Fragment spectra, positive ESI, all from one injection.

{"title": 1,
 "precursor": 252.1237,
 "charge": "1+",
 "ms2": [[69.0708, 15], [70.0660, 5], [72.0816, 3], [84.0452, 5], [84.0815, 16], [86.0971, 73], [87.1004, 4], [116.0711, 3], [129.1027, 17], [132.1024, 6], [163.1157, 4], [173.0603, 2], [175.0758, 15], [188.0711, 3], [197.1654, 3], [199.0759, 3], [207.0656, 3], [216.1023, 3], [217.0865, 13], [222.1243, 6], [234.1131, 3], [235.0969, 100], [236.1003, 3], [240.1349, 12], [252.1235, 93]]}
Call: Composition C13H18NO4+; not identified further. Retention 8.0 min.
Fragment ions: 252.1235: precursor; 235.0969: C13H15O4+; 217.0865: C13H13O3+; 175.0758: C11H11O2+; 132.1024: C6H14NO2+; 86.0971: C5H12N+; 84.0815: C5H10N+; 84.0452: C4H6NO+; 70.0660: C4H8N+; 69.0708: C5H9+

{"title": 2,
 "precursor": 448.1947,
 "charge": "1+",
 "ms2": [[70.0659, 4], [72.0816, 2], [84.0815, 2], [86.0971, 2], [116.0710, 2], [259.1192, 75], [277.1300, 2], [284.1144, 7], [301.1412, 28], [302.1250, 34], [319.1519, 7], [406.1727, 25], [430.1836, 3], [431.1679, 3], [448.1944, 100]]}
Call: C19H26N7O6+; most likely C19H25N7O6 as [M+H]+. No structure assigned. Class: Carboxylic acids and derivatives. Retention 8.1 min.
Fragment ions: 448.1944: precursor; 431.1679: C19H23N6O6+; 406.1727: C18H24N5O6+; 319.1519: C14H19N6O3+; 302.1250: C14H16N5O3+; 70.0659: C4H8N+
Chance of each structure for C19H25N7O6 [M+H]+: NC1=NC2NCC(CNc3ccc(C(=O)NC(CCC(=O)O)C(=O)O)cc3)NC2C(=O)N1 (14%); NC1(CNc2ccc(C(=O)NC(CCC(=O)O)C(=O)O)cc2)NC(=O)C2=C(NCCN2)N1 (3%); not listed (83%)

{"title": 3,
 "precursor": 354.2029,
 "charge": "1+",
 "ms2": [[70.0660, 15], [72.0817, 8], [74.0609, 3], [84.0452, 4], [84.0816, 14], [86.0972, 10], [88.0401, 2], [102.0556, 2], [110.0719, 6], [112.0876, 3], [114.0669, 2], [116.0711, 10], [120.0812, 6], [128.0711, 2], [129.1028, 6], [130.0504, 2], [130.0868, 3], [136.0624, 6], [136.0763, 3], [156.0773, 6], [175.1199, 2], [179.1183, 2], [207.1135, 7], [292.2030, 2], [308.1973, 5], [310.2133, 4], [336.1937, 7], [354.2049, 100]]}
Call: Composition C17H28N3O5+; not identified further. Retention 8.3 min.
Fragment ions: 354.2049: precursor; 336.1937: C17H26N3O4+; 310.2133: C16H28N3O3+; 308.1973: C16H26N3O3+; 292.2030: C16H26N3O2+; 207.1135: C11H15N2O2+; 179.1183: C10H15N2O+; 156.0773: C6H10N3O2+; 136.0763: C8H10NO+; 130.0868: C6H12NO2+; 130.0504: C5H8NO3+; 129.1028: C6H13N2O+; 128.0711: C6H10NO2+; 120.0812: C8H10N+; 116.0711: C5H10NO2+; 114.0669: C4H8N3O+; 112.0876: C5H10N3+; 110.0719: C5H8N3+; 102.0556: C4H8NO2+; 88.0401: C3H6NO2+; 86.0972: C5H12N+; 84.0816: C5H10N+; 84.0452: C4H6NO+; 74.0609: C3H8NO+; 72.0817: C4H10N+; 70.0660: C4H8N+

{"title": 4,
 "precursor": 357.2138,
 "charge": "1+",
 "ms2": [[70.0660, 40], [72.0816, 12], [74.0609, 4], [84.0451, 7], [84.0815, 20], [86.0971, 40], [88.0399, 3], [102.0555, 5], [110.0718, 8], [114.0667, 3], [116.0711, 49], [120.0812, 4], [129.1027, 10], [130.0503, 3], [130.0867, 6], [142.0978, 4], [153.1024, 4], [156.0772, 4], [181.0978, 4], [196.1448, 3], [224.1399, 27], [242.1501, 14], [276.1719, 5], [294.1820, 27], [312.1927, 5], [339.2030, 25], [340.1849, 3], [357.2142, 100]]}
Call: C16H29N4O5+; most likely C16H28N4O5 as [M+H]+. No structure assigned. Retention 8.5 min.
Fragment ions: 357.2142: precursor; 339.2030: C16H27N4O4+; 312.1927: C15H26N3O4+; 294.1820: C15H24N3O3+; 276.1719: C15H22N3O2+; 242.1501: C11H20N3O3+; 224.1399: C11H18N3O2+; 196.1448: C10H18N3O+; 181.0978: C9H13N2O2+; 156.0772: C6H10N3O2+; 153.1024: C8H13N2O+; 142.0978: C6H12N3O+; 130.0867: C6H12NO2+; 130.0503: C5H8NO3+; 129.1027: C6H13N2O+; 120.0812: C8H10N+; 116.0711: C5H10NO2+; 114.0667: C4H8N3O+; 110.0718: C5H8N3+; 102.0555: C4H8NO2+; 88.0399: C3H6NO2+; 86.0971: C5H12N+; 84.0815: C5H10N+; 84.0451: C4H6NO+; 74.0609: C3H8NO+; 72.0816: C4H10N+; 70.0660: C4H8N+
Chance of each structure for C16H28N4O5 [M+H]+: Gln-Ile-Pro, CCC(C)C(NC(=O)C(N)CCC(N)=O)C(=O)N1CCCC1C(=O)O (13%); Gln-Leu-Pro, CC(C)CC(NC(=O)C(N)CCC(N)=O)C(=O)N1CCCC1C(=O)O (8%); not listed (79%)

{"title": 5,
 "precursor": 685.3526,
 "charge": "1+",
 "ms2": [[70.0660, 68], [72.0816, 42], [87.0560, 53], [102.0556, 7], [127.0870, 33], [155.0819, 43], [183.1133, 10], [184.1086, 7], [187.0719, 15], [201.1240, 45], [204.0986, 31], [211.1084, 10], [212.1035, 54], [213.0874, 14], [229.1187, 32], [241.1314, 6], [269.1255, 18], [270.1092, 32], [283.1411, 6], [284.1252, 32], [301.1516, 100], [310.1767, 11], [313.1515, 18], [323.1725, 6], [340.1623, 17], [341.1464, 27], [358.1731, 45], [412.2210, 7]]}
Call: C29H49N8O11+; most likely C29H48N8O11 as [M+H]+. No structure assigned. Retention 8.1 min.
Fragment ions: 310.1767: C15H24N3O4+; 284.1252: C12H18N3O5+; 270.1092: C11H16N3O5+; 241.1314: C10H17N4O3+; 229.1187: C10H17N2O4+; 213.0874: C9H13N2O4+; 212.1035: C9H14N3O3+; 211.1084: C10H15N2O3+; 204.0986: C7H14N3O4+; 201.1240: C9H17N2O3+; 187.0719: C7H11N2O4+; 184.1086: C8H14N3O2+; 183.1133: C9H15N2O2+; 155.0819: C7H11N2O2+; 127.0870: C6H11N2O+; 102.0556: C4H8NO2+; 87.0560: C3H7N2O+; 72.0816: C4H10N+; 70.0660: C4H8N+

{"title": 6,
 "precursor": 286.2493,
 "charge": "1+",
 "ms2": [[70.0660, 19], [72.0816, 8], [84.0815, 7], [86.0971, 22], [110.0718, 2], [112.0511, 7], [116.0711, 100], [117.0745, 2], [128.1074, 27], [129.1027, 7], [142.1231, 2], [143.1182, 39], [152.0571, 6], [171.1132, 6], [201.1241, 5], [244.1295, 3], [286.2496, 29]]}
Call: C15H32N3O2+ fits the precursor and fragments; [M+H]+ of C15H31N3O2. Structure not assigned. Retention 8.1 min.
Fragment ions: 286.2496: precursor; 171.1132: C8H15N2O2+; 143.1182: C7H15N2O+; 129.1027: C6H13N2O+; 128.1074: C7H14NO+; 116.0711: C5H10NO2+; 112.0511: C4H6N3O+; 86.0971: C5H12N+; 84.0815: C5H10N+; 72.0816: C4H10N+; 70.0660: C4H8N+

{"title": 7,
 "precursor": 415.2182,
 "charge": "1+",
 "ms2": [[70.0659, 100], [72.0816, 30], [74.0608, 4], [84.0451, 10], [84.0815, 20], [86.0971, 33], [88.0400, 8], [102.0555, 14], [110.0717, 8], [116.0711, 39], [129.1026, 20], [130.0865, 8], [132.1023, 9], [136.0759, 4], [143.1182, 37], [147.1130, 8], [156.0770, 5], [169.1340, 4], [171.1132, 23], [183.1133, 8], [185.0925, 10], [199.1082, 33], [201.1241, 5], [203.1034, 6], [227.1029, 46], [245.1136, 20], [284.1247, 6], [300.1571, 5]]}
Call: C18H31N4O7+; most likely C18H30N4O7 as [M+H]+. No structure assigned. Retention 8.1 min.
Fragment ions: 300.1571: C13H22N3O5+; 284.1247: C12H18N3O5+; 245.1136: C10H17N2O5+; 227.1029: C10H15N2O4+; 203.1034: C8H15N2O4+; 201.1241: C9H17N2O3+; 199.1082: C9H15N2O3+; 185.0925: C8H13N2O3+; 183.1133: C9H15N2O2+; 171.1132: C8H15N2O2+; 169.1340: C9H17N2O+; 156.0770: C6H10N3O2+; 147.1130: C6H15N2O2+; 143.1182: C7H15N2O+; 136.0759: C8H10NO+; 132.1023: C6H14NO2+; 130.0865: C6H12NO2+; 129.1026: C6H13N2O+; 116.0711: C5H10NO2+; 110.0717: C5H8N3+; 102.0555: C4H8NO2+; 88.0400: C3H6NO2+; 86.0971: C5H12N+; 84.0815: C5H10N+; 84.0451: C4H6NO+; 72.0816: C4H10N+; 70.0659: C4H8N+

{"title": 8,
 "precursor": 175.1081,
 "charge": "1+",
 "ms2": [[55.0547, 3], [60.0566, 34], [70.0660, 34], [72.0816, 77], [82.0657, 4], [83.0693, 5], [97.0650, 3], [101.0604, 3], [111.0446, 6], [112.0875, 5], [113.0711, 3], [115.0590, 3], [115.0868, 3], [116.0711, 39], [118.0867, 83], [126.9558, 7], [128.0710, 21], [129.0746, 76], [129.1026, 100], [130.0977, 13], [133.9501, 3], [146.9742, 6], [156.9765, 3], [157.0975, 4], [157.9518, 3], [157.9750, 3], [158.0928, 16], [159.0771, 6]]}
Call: Level 3: C7H14N2O3 | [M+H]+ | Gly-Val or isomer | OC(=O)C(NC(=O)CN)C(C)C. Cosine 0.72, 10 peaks. Retention 1.3 min.
Fragment ions: 159.0771: C6H11N2O3+; 157.0975: C7H13N2O2+; 129.1026: C6H13N2O+; 128.0710: C6H10NO2+; 118.0867: C5H12NO2+; 116.0711: C5H10NO2+; 115.0868: C5H11N2O+; 113.0711: C5H9N2O+; 72.0816: C4H10N+; 70.0660: C4H8N+; 55.0547: C4H7+

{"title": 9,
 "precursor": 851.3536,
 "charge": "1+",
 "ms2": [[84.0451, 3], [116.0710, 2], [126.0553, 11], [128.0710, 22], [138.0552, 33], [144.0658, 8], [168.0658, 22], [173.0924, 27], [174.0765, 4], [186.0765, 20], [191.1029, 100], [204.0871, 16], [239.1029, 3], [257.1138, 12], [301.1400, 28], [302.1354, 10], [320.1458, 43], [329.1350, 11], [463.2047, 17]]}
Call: C34H55N6O19+; most likely C34H54N6O19 as [M+H]+. No structure assigned. Retention 7.8 min.
Fragment ions: 302.1354: C12H20N3O6+; 301.1400: C13H21N2O6+; 257.1138: C11H17N2O5+; 204.0871: C8H14NO5+; 191.1029: C7H15N2O4+; 186.0765: C8H12NO4+; 174.0765: C7H12NO4+; 173.0924: C7H13N2O3+; 168.0658: C8H10NO3+; 144.0658: C6H10NO3+; 138.0552: C7H8NO2+; 128.0710: C6H10NO2+; 126.0553: C6H8NO2+
Chance of each structure for C34H54N6O19 [M+H]+: (NAG)(anNAM)-Aem, CC(=O)NC1C(OC2C3COC(O3)C(NC(C)=O)C2OC(C)C(=O)NC(C)C(=O)NC(CCC(=O)NC(CCCC(N)C(=O)O)C(=O)O)C(=O)O)OC(CO)C(O)C1O (6%); CC(=O)NC1C(OC2C3COC(O3)C(NC(C)=O)C2OC(C)C(=O)NC(C)C(=O)NC(CCC(=O)O)C(=O)NC(CCCC(N)C(=O)O)C(=O)O)OC(CO)C(O)C1O (5%); not listed (89%)

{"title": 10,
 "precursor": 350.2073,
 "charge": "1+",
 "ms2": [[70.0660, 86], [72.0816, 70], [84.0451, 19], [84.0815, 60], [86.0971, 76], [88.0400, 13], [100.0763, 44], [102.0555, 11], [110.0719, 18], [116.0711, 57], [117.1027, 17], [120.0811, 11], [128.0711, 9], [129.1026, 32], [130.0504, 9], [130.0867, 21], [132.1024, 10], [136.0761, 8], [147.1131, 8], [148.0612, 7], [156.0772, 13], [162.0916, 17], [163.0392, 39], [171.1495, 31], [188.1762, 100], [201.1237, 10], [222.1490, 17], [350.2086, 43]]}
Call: C18H28N3O4+; most likely C18H27N3O4 as [M+H]+. No structure assigned. Retention 7.9 min.
Fragment ions: 350.2086: precursor; 222.1490: C13H20NO2+; 201.1237: C9H17N2O3+; 188.1762: C9H22N3O+; 171.1495: C9H19N2O+; 163.0392: C9H7O3+; 162.0916: C10H12NO+; 156.0772: C6H10N3O2+; 148.0612: C5H10NO4+; 147.1131: C6H15N2O2+; 136.0761: C8H10NO+; 132.1024: C6H14NO2+; 130.0867: C6H12NO2+; 130.0504: C5H8NO3+; 129.1026: C6H13N2O+; 128.0711: C6H10NO2+; 120.0811: C8H10N+; 117.1027: C5H13N2O+; 116.0711: C5H10NO2+; 110.0719: C5H8N3+; 102.0555: C4H8NO2+; 100.0763: C5H10NO+; 88.0400: C3H6NO2+; 86.0971: C5H12N+; 84.0815: C5H10N+; 84.0451: C4H6NO+; 72.0816: C4H10N+; 70.0660: C4H8N+
Chance of each structure for C18H27N3O4 [M+H]+: CC(=O)NCCCNCCCCNC(=O)C=Cc1ccc(O)c(O)c1 (in silico) (13%); not listed (87%)

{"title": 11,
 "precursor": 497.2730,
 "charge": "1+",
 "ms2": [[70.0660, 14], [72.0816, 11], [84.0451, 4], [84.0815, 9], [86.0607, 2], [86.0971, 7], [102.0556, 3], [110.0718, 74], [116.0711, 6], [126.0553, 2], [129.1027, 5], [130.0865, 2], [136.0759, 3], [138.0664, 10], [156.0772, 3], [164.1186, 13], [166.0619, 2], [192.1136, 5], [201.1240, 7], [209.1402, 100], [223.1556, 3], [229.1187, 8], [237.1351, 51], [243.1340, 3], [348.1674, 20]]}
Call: C22H37N6O7+; most likely C22H36N6O7 as [M+H]+. No structure assigned. Retention 7.6 min.
Fragment ions: 348.1674: C16H22N5O4+; 229.1187: C10H17N2O4+; 201.1240: C9H17N2O3+; 192.1136: C10H14N3O+; 164.1186: C9H14N3+; 138.0664: C6H8N3O+; 129.1027: C6H13N2O+; 116.0711: C5H10NO2+; 110.0718: C5H8N3+; 86.0971: C5H12N+; 84.0815: C5H10N+; 84.0451: C4H6NO+; 72.0816: C4H10N+; 70.0660: C4H8N+
Chance of each structure for C22H36N6O7 [M+H]+: CCC(C)C(NC(=O)C(CCC(=O)O)NC(=O)C(NC(=O)C(N)Cc1cnc[nH]1)C(C)C)C(=O)O (in silico) (9%); CC(C)CC(NC(=O)C(CCC(=O)O)NC(=O)C(NC(=O)C(N)Cc1cnc[nH]1)C(C)C)C(=O)O (in silico) (6%); not listed (85%)

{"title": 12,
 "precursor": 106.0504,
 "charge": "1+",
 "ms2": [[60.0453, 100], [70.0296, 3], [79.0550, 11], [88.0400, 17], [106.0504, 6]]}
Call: Composition C3H8NO3+; not identified further. Class: Carboxylic acids and derivatives. May be an in-source fragment. Retention 0.2 min.
Fragment ions: 106.0504: precursor; 88.0400: C3H6NO2+; 60.0453: C2H6NO+

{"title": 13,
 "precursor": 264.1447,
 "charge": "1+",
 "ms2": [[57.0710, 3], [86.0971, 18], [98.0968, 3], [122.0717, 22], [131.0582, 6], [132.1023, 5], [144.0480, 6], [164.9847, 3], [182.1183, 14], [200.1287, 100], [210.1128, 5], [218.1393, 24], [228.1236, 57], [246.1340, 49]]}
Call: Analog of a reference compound (CC(C)(C)C(N)C(=O)OCC(=O)C(O)C(O)C(O)CO); mass difference -30.0106, -CH2O. (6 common, 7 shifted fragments) So [M+H]+ of C11H21NO6. The scaffold is a hypothesis. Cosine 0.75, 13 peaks. Retention 5.0 min.
Fragment ions: 246.1340: C11H20NO5+; 228.1236: C11H18NO4+; 218.1393: C10H20NO4+; 210.1128: C11H16NO3+; 200.1287: C10H18NO3+; 182.1183: C10H16NO2+; 132.1023: C6H14NO2+; 98.0968: C6H12N+; 86.0971: C5H12N+

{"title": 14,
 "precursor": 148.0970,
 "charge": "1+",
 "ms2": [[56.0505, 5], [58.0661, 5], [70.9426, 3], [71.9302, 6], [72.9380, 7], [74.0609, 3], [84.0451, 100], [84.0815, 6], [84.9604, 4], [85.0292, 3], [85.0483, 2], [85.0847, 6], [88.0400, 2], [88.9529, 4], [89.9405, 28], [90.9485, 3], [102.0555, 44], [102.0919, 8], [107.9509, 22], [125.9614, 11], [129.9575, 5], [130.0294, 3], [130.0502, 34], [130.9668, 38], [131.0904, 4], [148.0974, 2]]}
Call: Composition C6H14NO3+; not identified further. Retention 2.1 min.
Fragment ions: 148.0974: precursor; 102.0919: C5H12NO+; 102.0555: C4H8NO2+; 84.0815: C5H10N+; 84.0451: C4H6NO+; 58.0661: C3H8N+; 56.0505: C3H6N+

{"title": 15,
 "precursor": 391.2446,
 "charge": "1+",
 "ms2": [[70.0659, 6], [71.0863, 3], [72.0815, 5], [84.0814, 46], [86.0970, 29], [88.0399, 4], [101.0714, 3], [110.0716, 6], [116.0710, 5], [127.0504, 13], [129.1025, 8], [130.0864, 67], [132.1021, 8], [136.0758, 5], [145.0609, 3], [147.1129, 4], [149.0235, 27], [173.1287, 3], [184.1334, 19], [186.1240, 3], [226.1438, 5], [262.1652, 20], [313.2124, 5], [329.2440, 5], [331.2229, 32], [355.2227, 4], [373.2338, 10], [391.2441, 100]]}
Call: Best ion formula, uncertain: C18H35N2O7+. Retention 8.3 min.
Fragment ions: 391.2441: precursor; 373.2338: C18H33N2O6+; 355.2227: C18H31N2O5+; 331.2229: C16H31N2O5+; 329.2440: C17H33N2O4+; 313.2124: C16H29N2O4+; 262.1652: C12H24NO5+; 226.1438: C12H20NO3+; 184.1334: C10H18NO2+; 173.1287: C8H17N2O2+; 149.0235: C8H5O3+; 147.1129: C6H15N2O2+; 145.0609: C5H9N2O3+; 136.0758: C8H10NO+; 132.1021: C6H14NO2+; 130.0864: C6H12NO2+; 129.1025: C6H13N2O+; 127.0504: C5H7N2O2+; 116.0710: C5H10NO2+; 101.0714: C4H9N2O+; 88.0399: C3H6NO2+; 86.0970: C5H12N+; 84.0814: C5H10N+; 72.0815: C4H10N+; 71.0863: C5H11+; 70.0659: C4H8N+

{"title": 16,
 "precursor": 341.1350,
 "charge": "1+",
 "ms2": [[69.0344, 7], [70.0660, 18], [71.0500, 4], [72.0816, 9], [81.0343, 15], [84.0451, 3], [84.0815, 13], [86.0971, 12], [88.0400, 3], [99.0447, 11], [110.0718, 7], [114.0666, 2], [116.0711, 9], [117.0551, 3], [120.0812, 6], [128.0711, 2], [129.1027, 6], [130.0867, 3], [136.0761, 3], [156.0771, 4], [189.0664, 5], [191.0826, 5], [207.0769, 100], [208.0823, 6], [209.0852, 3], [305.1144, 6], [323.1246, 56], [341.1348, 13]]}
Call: Best ion formula, uncertain: C15H21N2O7+. Retention 8.4 min.
Fragment ions: 341.1348: precursor; 323.1246: C15H19N2O6+; 305.1144: C15H17N2O5+; 207.0769: C10H11N2O3+; 191.0826: C10H11N2O2+; 189.0664: C10H9N2O2+; 129.1027: C6H13N2O+; 120.0812: C8H10N+; 116.0711: C5H10NO2+; 99.0447: C5H7O2+; 86.0971: C5H12N+; 84.0815: C5H10N+; 81.0343: C5H5O+; 72.0816: C4H10N+; 71.0500: C4H7O+; 70.0660: C4H8N+; 69.0344: C4H5O+
Chance of each structure for C15H20N2O7 [M+H]+: Cc1cc2[nH]c(=O)c(=O)n(CC(O)C(O)C(O)CO)c2cc1CO (in silico) (12%); not listed (88%)

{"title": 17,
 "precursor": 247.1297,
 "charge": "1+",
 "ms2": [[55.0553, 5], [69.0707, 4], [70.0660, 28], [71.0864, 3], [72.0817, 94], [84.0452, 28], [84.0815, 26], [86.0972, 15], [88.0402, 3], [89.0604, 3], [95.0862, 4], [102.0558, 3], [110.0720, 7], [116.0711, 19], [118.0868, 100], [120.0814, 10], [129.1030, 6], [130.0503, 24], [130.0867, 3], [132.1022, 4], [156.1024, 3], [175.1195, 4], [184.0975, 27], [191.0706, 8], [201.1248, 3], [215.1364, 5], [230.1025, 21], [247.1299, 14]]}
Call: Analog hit: Gamma-Glutamylalanine | CC(NC(=O)CCC(N)C(=O)O)C(=O)O | [M+H]+ | delta +28.0313 | +C2H4. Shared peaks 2, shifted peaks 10. Likely C10H18N2O5, observed as [M+H]+. The scaffold is a hypothesis. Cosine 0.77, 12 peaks. Retention 7.2 min.
Fragment ions: 247.1299: precursor; 230.1025: C10H16NO5+; 201.1248: C9H17N2O3+; 184.0975: C9H14NO3+; 156.1024: C8H14NO2+; 130.0867: C6H12NO2+; 130.0503: C5H8NO3+; 118.0868: C5H12NO2+; 102.0558: C4H8NO2+; 84.0815: C5H10N+; 84.0452: C4H6NO+; 72.0817: C4H10N+; 70.0660: C4H8N+; 69.0707: C5H9+

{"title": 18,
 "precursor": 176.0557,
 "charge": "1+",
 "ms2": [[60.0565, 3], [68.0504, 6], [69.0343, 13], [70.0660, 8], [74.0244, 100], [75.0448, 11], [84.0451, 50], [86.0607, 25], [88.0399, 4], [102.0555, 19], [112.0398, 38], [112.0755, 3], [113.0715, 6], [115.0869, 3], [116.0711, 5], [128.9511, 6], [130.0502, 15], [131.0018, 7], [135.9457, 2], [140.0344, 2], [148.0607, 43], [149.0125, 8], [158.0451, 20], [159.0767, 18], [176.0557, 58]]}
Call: Composition C6H10NO5+; not identified further. Class: Carboxylic acids and derivatives. Retention 0.4 min.
Fragment ions: 176.0557: precursor; 158.0451: C6H8NO4+; 148.0607: C5H10NO4+; 130.0502: C5H8NO3+; 112.0398: C5H6NO2+; 102.0555: C4H8NO2+; 86.0607: C4H8NO+; 84.0451: C4H6NO+; 75.0448: C3H7O2+; 74.0244: C2H4NO2+; 70.0660: C4H8N+; 69.0343: C4H5O+; 68.0504: C4H6N+

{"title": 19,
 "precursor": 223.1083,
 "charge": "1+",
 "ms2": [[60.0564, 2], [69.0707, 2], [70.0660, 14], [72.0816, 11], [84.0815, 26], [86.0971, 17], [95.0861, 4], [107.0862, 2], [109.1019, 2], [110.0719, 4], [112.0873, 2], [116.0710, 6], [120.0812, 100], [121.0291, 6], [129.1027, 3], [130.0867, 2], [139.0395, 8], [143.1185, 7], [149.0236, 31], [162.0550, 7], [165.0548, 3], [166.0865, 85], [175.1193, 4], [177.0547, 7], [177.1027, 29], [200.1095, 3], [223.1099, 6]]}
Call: Tentative: Glycyl-L-phenylalanine (C11H14N2O3, [M+H]+), NCC(=O)NC(Cc1ccccc1)C(=O)O, or a close isomer. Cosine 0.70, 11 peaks. Retention 7.5 min.
Fragment ions: 223.1099: precursor; 177.1027: C10H13N2O+; 166.0865: C9H12NO2+; 165.0548: C9H9O3+; 120.0812: C8H10N+; 86.0971: C5H12N+; 84.0815: C5H10N+; 72.0816: C4H10N+; 70.0660: C4H8N+

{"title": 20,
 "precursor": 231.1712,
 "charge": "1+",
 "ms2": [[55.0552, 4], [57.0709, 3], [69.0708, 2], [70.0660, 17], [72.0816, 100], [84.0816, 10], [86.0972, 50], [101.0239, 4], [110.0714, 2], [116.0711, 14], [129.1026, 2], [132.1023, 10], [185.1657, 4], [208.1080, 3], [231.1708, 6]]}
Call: C11H23N2O3+; most likely C11H22N2O3 as [M+H]+. No structure assigned. Class: Carboxylic acids and derivatives. Retention 7.3 min.
Fragment ions: 231.1708: precursor; 185.1657: C10H21N2O+; 132.1023: C6H14NO2+; 116.0711: C5H10NO2+; 86.0972: C5H12N+; 84.0816: C5H10N+; 72.0816: C4H10N+; 70.0660: C4H8N+

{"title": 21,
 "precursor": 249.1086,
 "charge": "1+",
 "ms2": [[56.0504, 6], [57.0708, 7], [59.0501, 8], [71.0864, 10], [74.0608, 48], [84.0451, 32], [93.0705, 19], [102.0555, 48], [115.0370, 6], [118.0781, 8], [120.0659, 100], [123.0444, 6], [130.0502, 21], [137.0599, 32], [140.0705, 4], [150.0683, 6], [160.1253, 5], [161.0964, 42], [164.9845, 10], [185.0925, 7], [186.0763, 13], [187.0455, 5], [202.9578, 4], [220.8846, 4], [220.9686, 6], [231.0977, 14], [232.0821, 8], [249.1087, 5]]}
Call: C9H17N2O6+; most likely C9H16N2O6 as [M+H]+. No structure assigned. Retention 0.8 min.
Fragment ions: 249.1087: precursor; 232.0821: C9H14NO6+; 231.0977: C9H15N2O5+; 186.0763: C8H12NO4+; 185.0925: C8H13N2O3+; 137.0599: C8H9O2+; 130.0502: C5H8NO3+; 123.0444: C7H7O2+; 120.0659: C4H10NO3+; 102.0555: C4H8NO2+; 93.0705: C7H9+; 84.0451: C4H6NO+; 74.0608: C3H8NO+; 71.0864: C5H11+; 59.0501: C3H7O+; 57.0708: C4H9+; 56.0504: C3H6N+
Chance of each structure for C9H16N2O6 [M+H]+: gamma-glutamylthreonine, CC(O)C(NC(=O)CCC(N)C(=O)O)C(=O)O (43%); not listed (57%)

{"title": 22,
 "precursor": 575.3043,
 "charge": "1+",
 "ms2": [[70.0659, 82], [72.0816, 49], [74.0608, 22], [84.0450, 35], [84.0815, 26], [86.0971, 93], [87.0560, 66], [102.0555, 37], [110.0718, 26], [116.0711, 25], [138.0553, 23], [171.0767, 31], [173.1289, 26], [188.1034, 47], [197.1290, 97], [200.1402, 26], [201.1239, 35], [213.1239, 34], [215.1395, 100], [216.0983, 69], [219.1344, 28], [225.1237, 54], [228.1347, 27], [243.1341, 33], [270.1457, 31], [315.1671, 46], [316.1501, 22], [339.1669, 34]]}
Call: Composition C24H43N6O10+; not identified further. Retention 8.4 min.
Fragment ions: 270.1457: C12H20N3O4+; 243.1341: C11H19N2O4+; 228.1347: C10H18N3O3+; 225.1237: C11H17N2O3+; 219.1344: C9H19N2O4+; 216.0983: C8H14N3O4+; 215.1395: C10H19N2O3+; 213.1239: C10H17N2O3+; 201.1239: C9H17N2O3+; 200.1402: C9H18N3O2+; 197.1290: C10H17N2O2+; 188.1034: C7H14N3O3+; 173.1289: C8H17N2O2+; 171.0767: C7H11N2O3+; 138.0553: C7H8NO2+; 116.0711: C5H10NO2+; 110.0718: C5H8N3+; 102.0555: C4H8NO2+; 87.0560: C3H7N2O+; 86.0971: C5H12N+; 84.0815: C5H10N+; 84.0450: C4H6NO+; 74.0608: C3H8NO+; 72.0816: C4H10N+; 70.0659: C4H8N+

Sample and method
Source: Mus musculus
Mass spectrometer: Q-Exactive
Preparation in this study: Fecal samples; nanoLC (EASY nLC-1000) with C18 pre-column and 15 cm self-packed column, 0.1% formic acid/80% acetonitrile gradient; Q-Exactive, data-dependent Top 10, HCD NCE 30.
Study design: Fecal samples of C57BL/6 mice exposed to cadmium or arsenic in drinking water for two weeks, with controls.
Run details: medium: drinking water; time: 2 weeks exposure; method: nanoLC Q-Exactive positive DDA; strain: C57BL/6; material: feces
Dataset: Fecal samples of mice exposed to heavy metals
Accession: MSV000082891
